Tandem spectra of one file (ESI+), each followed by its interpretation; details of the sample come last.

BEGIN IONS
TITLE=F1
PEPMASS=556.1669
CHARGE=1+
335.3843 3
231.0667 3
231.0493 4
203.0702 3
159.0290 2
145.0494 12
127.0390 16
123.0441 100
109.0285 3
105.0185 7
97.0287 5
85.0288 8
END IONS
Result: Ion C24H30NO14+, likely [M+NH4]+ of C24H26O14; structure open. Observed at 309 s.
Assigned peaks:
  m/z 85.0288 C4H5O2+
  m/z 97.0287 C5H5O2+
  m/z 105.0185 C3H5O4+
  m/z 123.0441 C7H7O2+
  m/z 127.0390 C6H7O3+
  m/z 145.0494 C6H9O4+

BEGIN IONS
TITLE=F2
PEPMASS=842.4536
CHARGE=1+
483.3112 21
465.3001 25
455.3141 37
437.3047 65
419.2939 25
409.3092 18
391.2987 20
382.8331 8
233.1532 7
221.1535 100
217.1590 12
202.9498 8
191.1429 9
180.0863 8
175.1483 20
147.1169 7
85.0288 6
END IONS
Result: Ion C42H68NO16+, likely [M+NH4]+ of C42H64O16; structure open. Observed at 309 s.
Assigned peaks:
  m/z 85.0288 C4H5O2+
  m/z 147.1169 C11H15+
  m/z 175.1483 C13H19+
  m/z 180.0863 C6H14NO5+
  m/z 191.1429 C13H19O+
  m/z 217.1590 C15H21O+
  m/z 221.1535 C14H21O2+
  m/z 419.2939 C29H39O2+
  m/z 437.3047 C29H41O3+
  m/z 465.3001 C30H41O4+
  m/z 483.3112 C30H43O5+

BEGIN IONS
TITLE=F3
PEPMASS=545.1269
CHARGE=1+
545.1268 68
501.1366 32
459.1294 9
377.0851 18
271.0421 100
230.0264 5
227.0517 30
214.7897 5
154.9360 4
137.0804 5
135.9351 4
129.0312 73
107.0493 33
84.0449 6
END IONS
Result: Ion C24H26NaO13+, likely [M+Na]+ of C24H26O13; structure open. Observed at 318 s.
Candidates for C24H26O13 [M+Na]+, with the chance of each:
  COc1cc(C(=O)OCc2ccc(OC3OC(COC(=O)CC(=O)O)C(O)C(O)C3O)cc2)ccc1O (in silico), p=12%
  other, p=88%
Assigned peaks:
  m/z 107.0493 C7H7O+
  m/z 129.0312 C7H6NaO+
  m/z 137.0804 C5H13O4+
  m/z 271.0421 C9H12NaO8+
  m/z 377.0851 C16H18NaO9+
  m/z 501.1366 C23H26NaO11+ (CO2 lost)
  m/z 545.1268 C24H26NaO13+ (precursor)

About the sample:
Species: Origanum
Acquired on: Orbitrap Fusion
Material: stem
Setting: botanical garden, adult live plants
Dataset: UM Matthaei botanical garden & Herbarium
